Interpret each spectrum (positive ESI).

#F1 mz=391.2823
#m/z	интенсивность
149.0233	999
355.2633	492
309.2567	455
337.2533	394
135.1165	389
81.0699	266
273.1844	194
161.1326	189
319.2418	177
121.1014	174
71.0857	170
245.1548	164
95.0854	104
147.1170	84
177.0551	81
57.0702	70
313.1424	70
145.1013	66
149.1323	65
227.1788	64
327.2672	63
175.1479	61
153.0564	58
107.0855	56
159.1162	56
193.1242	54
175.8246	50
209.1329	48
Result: Composition C24H39O4+; not identified further. Class: Steroids and steroid derivatives. Confidence 0.99. Eluted at 4.9 min.
Fragment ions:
m/z 57.0702 C4H9+
m/z 71.0857 C5H11+
m/z 81.0699 C6H9+
m/z 95.0854 C7H11+
m/z 107.0855 C8H11+
m/z 121.1014 C9H13+
m/z 135.1165 C10H15+
m/z 145.1013 C11H13+
m/z 147.1170 C11H15+
m/z 149.0233 C8H5O3+
m/z 149.1323 C11H17+
m/z 159.1162 C12H15+
m/z 161.1326 C12H17+
m/z 175.1479 C13H19+
m/z 177.0551 C10H9O3+
m/z 209.1329 C16H17+ (C8H22O4 lost)
m/z 227.1788 C17H23+ (C7H16O4 lost)
m/z 273.1844 C18H25O2+ (C6H14O2 lost)
m/z 309.2567 C23H33+ (CH6O4 lost)
m/z 319.2418 C24H31+ (H8O4 lost)
m/z 327.2672 C23H35O+ (CH2O2 + H2O lost)
m/z 337.2533 C24H33O+ (3 H2O lost)
m/z 355.2633 C24H35O2+ (2 H2O lost)

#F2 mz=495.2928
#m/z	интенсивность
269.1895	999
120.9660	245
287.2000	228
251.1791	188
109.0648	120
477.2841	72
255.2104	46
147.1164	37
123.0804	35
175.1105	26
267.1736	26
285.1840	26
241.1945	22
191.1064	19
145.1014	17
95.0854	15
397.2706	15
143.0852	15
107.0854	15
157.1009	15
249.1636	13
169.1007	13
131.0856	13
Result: Ion formula probably C27H43O8+. Confidence 0.67. Eluted at 5.0 min.
Fragment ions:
m/z 109.0648 C7H9O+
m/z 251.1791 C19H23+
m/z 255.2104 C19H27+
m/z 269.1895 C19H25O+
m/z 287.2000 C19H27O2+
m/z 477.2841 C27H41O7+ (H2O lost)

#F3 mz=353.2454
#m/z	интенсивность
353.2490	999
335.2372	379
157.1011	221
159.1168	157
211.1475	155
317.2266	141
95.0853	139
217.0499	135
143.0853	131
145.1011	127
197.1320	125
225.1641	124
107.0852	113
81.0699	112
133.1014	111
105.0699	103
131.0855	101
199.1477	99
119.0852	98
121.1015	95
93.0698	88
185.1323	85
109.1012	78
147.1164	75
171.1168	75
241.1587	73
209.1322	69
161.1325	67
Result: Composition C24H33O2+; not identified further. Class: Steroids and steroid derivatives. Confidence 0.99. Eluted at 4.8 min.
Fragment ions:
m/z 81.0699 C6H9+
m/z 93.0698 C7H9+
m/z 95.0853 C7H11+
m/z 105.0699 C8H9+
m/z 107.0852 C8H11+
m/z 109.1012 C8H13+
m/z 119.0852 C9H11+
m/z 121.1015 C9H13+
m/z 131.0855 C10H11+
m/z 133.1014 C10H13+
m/z 143.0853 C11H11+
m/z 145.1011 C11H13+
m/z 147.1164 C11H15+
m/z 157.1011 C12H13+ (C12H20O2 lost)
m/z 159.1168 C12H15+ (C12H18O2 lost)
m/z 161.1325 C12H17+ (C12H16O2 lost)
m/z 171.1168 C13H15+ (C11H18O2 lost)
m/z 185.1323 C14H17+ (C10H16O2 lost)
m/z 197.1320 C15H17+ (C9H16O2 lost)
m/z 199.1477 C15H19+ (C9H14O2 lost)
m/z 209.1322 C16H17+ (C8H16O2 lost)
m/z 211.1475 C16H19+ (C8H14O2 lost)
m/z 225.1641 C17H21+ (C7H12O2 lost)
m/z 241.1587 C17H21O+ (C7H12O lost)
m/z 317.2266 C24H29+ (2 H2O lost)
m/z 335.2372 C24H31O+ (H2O lost)
m/z 353.2490 C24H33O2+ precursor

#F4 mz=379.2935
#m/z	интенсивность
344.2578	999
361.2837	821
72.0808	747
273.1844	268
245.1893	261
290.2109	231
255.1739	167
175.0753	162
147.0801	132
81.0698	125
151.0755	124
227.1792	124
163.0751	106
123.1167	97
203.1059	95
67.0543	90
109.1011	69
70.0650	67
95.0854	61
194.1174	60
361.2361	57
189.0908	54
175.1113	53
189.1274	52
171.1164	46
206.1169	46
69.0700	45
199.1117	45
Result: Likely formula C22H38N2O3 ([M+H]+, ion C22H39N2O3+). Confidence 0.88. Eluted at 4.9 min.
Fragment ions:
m/z 67.0543 C5H7+
m/z 69.0700 C5H9+
m/z 70.0650 C4H8N+
m/z 72.0808 C4H10N+
m/z 81.0698 C6H9+
m/z 95.0854 C7H11+
m/z 109.1011 C8H13+
m/z 123.1167 C9H15+
m/z 147.0801 C10H11O+
m/z 151.0755 C9H11O2+
m/z 163.0751 C10H11O2+
m/z 171.1164 C13H15+
m/z 175.0753 C11H11O2+
m/z 175.1113 C12H15O+
m/z 189.0908 C12H13O2+ (C10H26N2O lost)
m/z 189.1274 C13H17O+ (C9H22N2O2 lost)
m/z 194.1174 C11H16NO2+ (C11H23NO lost)
m/z 199.1117 C14H15O+ (C8H24N2O2 lost)
m/z 203.1059 C13H15O2+ (C9H24N2O lost)
m/z 206.1169 C12H16NO2+ (C10H23NO lost)
m/z 245.1893 C17H25O+ (C5H14N2O2 lost)
m/z 290.2109 C18H28NO2+ (C4H11NO lost)
m/z 344.2578 C22H34NO2+ (H2O + NH3 lost)
m/z 361.2837 C22H37N2O2+ (H2O lost)

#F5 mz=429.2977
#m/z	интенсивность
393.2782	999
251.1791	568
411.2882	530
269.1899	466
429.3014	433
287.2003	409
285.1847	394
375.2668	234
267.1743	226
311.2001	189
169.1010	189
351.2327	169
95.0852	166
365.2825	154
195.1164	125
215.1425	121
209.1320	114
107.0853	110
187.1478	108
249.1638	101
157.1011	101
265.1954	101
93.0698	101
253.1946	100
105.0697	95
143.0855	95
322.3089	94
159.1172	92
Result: Composition C27H41O4+; not identified further. Class: Steroids and steroid derivatives. Confidence 1.00. Eluted at 4.8 min.
Fragment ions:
m/z 93.0698 C7H9+
m/z 95.0852 C7H11+
m/z 105.0697 C8H9+
m/z 107.0853 C8H11+
m/z 143.0855 C11H11+
m/z 157.1011 C12H13+
m/z 159.1172 C12H15+
m/z 169.1010 C13H13+
m/z 187.1478 C14H19+
m/z 195.1164 C15H15+
m/z 209.1320 C16H17+
m/z 215.1425 C15H19O+
m/z 251.1791 C19H23+ (C8H18O4 lost)
m/z 253.1946 C19H25+ (C8H16O4 lost)
m/z 265.1954 C20H25+ (C7H16O4 lost)
m/z 267.1743 C19H23O+ (C8H18O3 lost)
m/z 269.1899 C19H25O+ (C8H16O3 lost)
m/z 285.1847 C19H25O2+ (C8H16O2 lost)
m/z 287.2003 C19H27O2+ (C8H14O2 lost)
m/z 311.2001 C21H27O2+ (C6H14O2 lost)
m/z 351.2327 C24H31O2+ (C3H10O2 lost)
m/z 365.2825 C26H37O+ (CH2O2 + H2O lost)
m/z 375.2668 C27H35O+ (3 H2O lost)
m/z 393.2782 C27H37O2+ (2 H2O lost)
m/z 411.2882 C27H39O3+ (H2O lost)
m/z 429.3014 C27H41O4+ precursor

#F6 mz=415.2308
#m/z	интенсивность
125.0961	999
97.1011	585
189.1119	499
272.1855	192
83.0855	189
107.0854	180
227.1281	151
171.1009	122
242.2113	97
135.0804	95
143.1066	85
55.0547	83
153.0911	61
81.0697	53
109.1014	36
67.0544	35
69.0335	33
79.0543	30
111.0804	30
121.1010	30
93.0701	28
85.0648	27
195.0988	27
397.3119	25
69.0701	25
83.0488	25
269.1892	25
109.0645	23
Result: Composition C21H35O8+; not identified further. Confidence 0.94. Eluted at 5.0 min.
Fragment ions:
m/z 55.0547 C4H7+
m/z 81.0697 C6H9+
m/z 83.0855 C6H11+
m/z 97.1011 C7H13+
m/z 107.0854 C8H11+
m/z 125.0961 C8H13O+
m/z 135.0804 C9H11O+
m/z 143.1066 C8H15O2+
m/z 153.0911 C9H13O2+
m/z 171.1009 C9H15O3+
m/z 189.1119 C9H17O4+
m/z 227.1281 C12H19O4+ (C9H16O4 lost)

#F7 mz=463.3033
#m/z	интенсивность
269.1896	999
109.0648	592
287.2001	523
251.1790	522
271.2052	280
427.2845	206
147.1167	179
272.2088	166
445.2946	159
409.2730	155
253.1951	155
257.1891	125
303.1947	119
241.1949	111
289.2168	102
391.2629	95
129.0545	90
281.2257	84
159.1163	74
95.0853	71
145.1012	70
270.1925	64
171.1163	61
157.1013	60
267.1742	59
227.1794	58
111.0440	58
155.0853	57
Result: Composition C27H43O6+; not identified further. Confidence 1.00. Eluted at 4.9 min.
Fragment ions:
m/z 95.0853 C7H11+
m/z 109.0648 C7H9O+
m/z 111.0440 C6H7O2+
m/z 129.0545 C6H9O3+
m/z 145.1012 C11H13+
m/z 147.1167 C11H15+
m/z 155.0853 C12H11+
m/z 157.1013 C12H13+
m/z 159.1163 C12H15+
m/z 171.1163 C13H15+
m/z 227.1794 C17H23+
m/z 241.1949 C18H25+
m/z 251.1790 C19H23+
m/z 253.1951 C19H25+
m/z 257.1891 C18H25O+
m/z 269.1896 C19H25O+ (C8H18O5 lost)
m/z 271.2052 C19H27O+ (C8H16O5 lost)
m/z 281.2257 C21H29+ (C6H14O6 lost)
m/z 287.2001 C19H27O2+ (C8H16O4 lost)
m/z 289.2168 C19H29O2+ (C8H14O4 lost)
m/z 303.1947 C19H27O3+ (C8H16O3 lost)
m/z 391.2629 C27H35O2+ (H8O4 lost)
m/z 409.2730 C27H37O3+ (3 H2O lost)
m/z 427.2845 C27H39O4+ (2 H2O lost)
m/z 445.2946 C27H41O5+ (H2O lost)

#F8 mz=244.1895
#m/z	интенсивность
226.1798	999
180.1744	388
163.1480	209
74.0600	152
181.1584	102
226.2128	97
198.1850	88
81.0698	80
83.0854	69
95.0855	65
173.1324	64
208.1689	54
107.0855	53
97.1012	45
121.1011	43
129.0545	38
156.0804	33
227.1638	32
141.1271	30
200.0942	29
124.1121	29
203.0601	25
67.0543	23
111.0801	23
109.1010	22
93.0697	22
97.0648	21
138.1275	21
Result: Likely formula C13H25NO3 ([M+H]+, ion C13H26NO3+). Class: Fatty Acyls. Confidence 0.97. Eluted at 4.8 min.
Possible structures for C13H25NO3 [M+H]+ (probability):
13-amino-13-oxotridecanoic acid, NC(=O)CCCCCCCCCCCC(=O)O (in silico) (0.21)
not listed (0.79)
Fragment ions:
m/z 74.0600 C3H8NO+ (C10H18O2 lost)
m/z 81.0698 C6H9+ (C7H17NO3 lost)
m/z 83.0854 C6H11+ (C7H15NO3 lost)
m/z 95.0855 C7H11+ (C6H15NO3 lost)
m/z 97.1012 C7H13+ (C6H13NO3 lost)
m/z 107.0855 C8H11+ (C5H15NO3 lost)
m/z 121.1011 C9H13+ (C4H13NO3 lost)
m/z 163.1480 C12H19+ (CH7NO3 lost)
m/z 173.1324 C13H17+ (H9NO3 lost)
m/z 180.1744 C12H22N+ (CH2O2 + H2O lost)
m/z 181.1584 C12H21O+ (CH5NO2 lost)
m/z 198.1850 C12H24NO+ (CH2O2 lost)
m/z 208.1689 C13H22NO+ (2 H2O lost)
m/z 226.1798 C13H24NO2+ (H2O lost)

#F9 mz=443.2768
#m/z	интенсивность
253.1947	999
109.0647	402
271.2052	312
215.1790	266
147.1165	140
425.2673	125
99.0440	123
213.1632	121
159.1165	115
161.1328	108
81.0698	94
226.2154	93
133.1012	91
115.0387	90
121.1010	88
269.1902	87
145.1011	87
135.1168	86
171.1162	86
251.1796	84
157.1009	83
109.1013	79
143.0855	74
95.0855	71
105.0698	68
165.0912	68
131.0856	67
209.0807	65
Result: Ion formula probably C27H39O5+. Class: Steroids and steroid derivatives. Confidence 0.81. Eluted at 4.9 min.
Fragment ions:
m/z 81.0698 C6H9+
m/z 95.0855 C7H11+
m/z 99.0440 C5H7O2+
m/z 105.0698 C8H9+
m/z 109.0647 C7H9O+
m/z 109.1013 C8H13+
m/z 115.0387 C5H7O3+
m/z 121.1010 C9H13+
m/z 131.0856 C10H11+
m/z 133.1012 C10H13+
m/z 135.1168 C10H15+
m/z 143.0855 C11H11+
m/z 145.1011 C11H13+
m/z 147.1165 C11H15+
m/z 157.1009 C12H13+
m/z 159.1165 C12H15+
m/z 161.1328 C12H17+
m/z 165.0912 C10H13O2+
m/z 171.1162 C13H15+
m/z 209.0807 C11H13O4+
m/z 213.1632 C16H21+
m/z 215.1790 C16H23+
m/z 251.1796 C19H23+ (C8H16O5 lost)
m/z 253.1947 C19H25+ (C8H14O5 lost)
m/z 269.1902 C19H25O+ (C8H14O4 lost)
m/z 271.2052 C19H27O+ (C8H12O4 lost)
m/z 425.2673 C27H37O4+ (H2O lost)

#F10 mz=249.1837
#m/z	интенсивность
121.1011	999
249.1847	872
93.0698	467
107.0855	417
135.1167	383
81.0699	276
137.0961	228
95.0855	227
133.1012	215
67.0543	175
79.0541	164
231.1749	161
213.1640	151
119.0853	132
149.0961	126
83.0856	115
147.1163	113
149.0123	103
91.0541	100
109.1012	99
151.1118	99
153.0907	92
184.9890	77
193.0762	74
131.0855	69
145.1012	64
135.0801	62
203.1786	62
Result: Composition C16H25O2+; not identified further. Confidence 1.00. Eluted at 5.0 min.
Fragment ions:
m/z 67.0543 C5H7+ (C11H18O2 lost)
m/z 79.0541 C6H7+ (C10H18O2 lost)
m/z 81.0699 C6H9+ (C10H16O2 lost)
m/z 83.0856 C6H11+ (C10H14O2 lost)
m/z 91.0541 C7H7+ (C9H18O2 lost)
m/z 93.0698 C7H9+ (C9H16O2 lost)
m/z 95.0855 C7H11+ (C9H14O2 lost)
m/z 107.0855 C8H11+ (C8H14O2 lost)
m/z 109.1012 C8H13+ (C8H12O2 lost)
m/z 119.0853 C9H11+ (C7H14O2 lost)
m/z 121.1011 C9H13+ (C7H12O2 lost)
m/z 131.0855 C10H11+ (C6H14O2 lost)
m/z 133.1012 C10H13+ (C6H12O2 lost)
m/z 135.0801 C9H11O+ (C7H14O lost)
m/z 135.1167 C10H15+ (C6H10O2 lost)
m/z 137.0961 C9H13O+ (C7H12O lost)
m/z 145.1012 C11H13+ (C5H12O2 lost)
m/z 147.1163 C11H15+ (C5H10O2 lost)
m/z 149.0961 C10H13O+ (C6H12O lost)
m/z 151.1118 C10H15O+ (C6H10O lost)
m/z 153.0907 C9H13O2+ (C7H12 lost)
m/z 203.1786 C15H23+ (CH2O2 lost)
m/z 213.1640 C16H21+ (2 H2O lost)
m/z 231.1749 C16H23O+ (H2O lost)
m/z 249.1847 C16H25O2+ precursor

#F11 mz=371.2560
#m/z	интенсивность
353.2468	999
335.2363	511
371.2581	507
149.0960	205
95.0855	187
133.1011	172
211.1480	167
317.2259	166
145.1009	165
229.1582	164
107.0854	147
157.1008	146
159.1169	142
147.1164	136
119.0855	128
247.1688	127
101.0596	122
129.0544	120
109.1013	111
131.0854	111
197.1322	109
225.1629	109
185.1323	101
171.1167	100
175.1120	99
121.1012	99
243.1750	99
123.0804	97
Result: Composition C24H35O3+; not identified further. Class: Steroids and steroid derivatives. Confidence 1.00. Eluted at 4.8 min.
Fragment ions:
m/z 95.0855 C7H11+
m/z 101.0596 C5H9O2+
m/z 107.0854 C8H11+
m/z 109.1013 C8H13+
m/z 119.0855 C9H11+
m/z 121.1012 C9H13+
m/z 123.0804 C8H11O+
m/z 129.0544 C6H9O3+
m/z 131.0854 C10H11+
m/z 133.1011 C10H13+
m/z 145.1009 C11H13+
m/z 147.1164 C11H15+
m/z 149.0960 C10H13O+
m/z 157.1008 C12H13+
m/z 159.1169 C12H15+
m/z 171.1167 C13H15+
m/z 175.1120 C12H15O+ (C12H20O2 lost)
m/z 185.1323 C14H17+ (C10H18O3 lost)
m/z 197.1322 C15H17+ (C9H18O3 lost)
m/z 211.1480 C16H19+ (C8H16O3 lost)
m/z 225.1629 C17H21+ (C7H14O3 lost)
m/z 229.1582 C16H21O+ (C8H14O2 lost)
m/z 243.1750 C17H23O+ (C7H12O2 lost)
m/z 247.1688 C16H23O2+ (C8H12O lost)
m/z 317.2259 C24H29+ (3 H2O lost)
m/z 335.2363 C24H31O+ (2 H2O lost)
m/z 353.2468 C24H33O2+ (H2O lost)
m/z 371.2581 C24H35O3+ precursor

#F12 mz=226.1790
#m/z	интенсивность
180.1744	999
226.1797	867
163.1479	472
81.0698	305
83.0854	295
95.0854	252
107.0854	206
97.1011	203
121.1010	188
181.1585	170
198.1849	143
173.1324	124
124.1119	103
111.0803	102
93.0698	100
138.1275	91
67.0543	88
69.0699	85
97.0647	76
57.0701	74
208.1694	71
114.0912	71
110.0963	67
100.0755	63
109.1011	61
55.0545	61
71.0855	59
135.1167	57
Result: Composition C13H24NO2+; not identified further. Confidence 1.00. Eluted at 4.8 min.
Fragment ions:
m/z 55.0545 C4H7+ (C9H17NO2 lost)
m/z 57.0701 C4H9+ (C9H15NO2 lost)
m/z 67.0543 C5H7+ (C8H17NO2 lost)
m/z 69.0699 C5H9+ (C8H15NO2 lost)
m/z 71.0855 C5H11+ (C8H13NO2 lost)
m/z 81.0698 C6H9+ (C7H15NO2 lost)
m/z 83.0854 C6H11+ (C7H13NO2 lost)
m/z 93.0698 C7H9+ (C6H15NO2 lost)
m/z 95.0854 C7H11+ (C6H13NO2 lost)
m/z 97.0647 C6H9O+ (C7H15NO lost)
m/z 97.1011 C7H13+ (C6H11NO2 lost)
m/z 100.0755 C5H10NO+ (C8H14O lost)
m/z 107.0854 C8H11+ (C5H13NO2 lost)
m/z 109.1011 C8H13+ (C5H11NO2 lost)
m/z 110.0963 C7H12N+ (C6H12O2 lost)
m/z 111.0803 C7H11O+ (C6H13NO lost)
m/z 114.0912 C6H12NO+ (C7H12O lost)
m/z 121.1010 C9H13+ (C4H11NO2 lost)
m/z 124.1119 C8H14N+ (C5H10O2 lost)
m/z 135.1167 C10H15+ (C3H9NO2 lost)
m/z 138.1275 C9H16N+ (C4H8O2 lost)
m/z 163.1479 C12H19+ (CH5NO2 lost)
m/z 173.1324 C13H17+ (2 H2O + NH3 lost)
m/z 180.1744 C12H22N+ (CH2O2 lost)
m/z 181.1585 C12H21O+ (CH3NO lost)
m/z 198.1849 C12H24NO+ (CO lost)
m/z 208.1694 C13H22NO+ (H2O lost)
m/z 226.1797 C13H24NO2+ precursor

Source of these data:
Sample origin: Equus quagga boehmi
Acquired on: Q Exactive
Extract: 50% methanol
Method: LC-MS/MS, Q Exactive, DDA
Material: feces
Project: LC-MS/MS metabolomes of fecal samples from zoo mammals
Tags: Feces
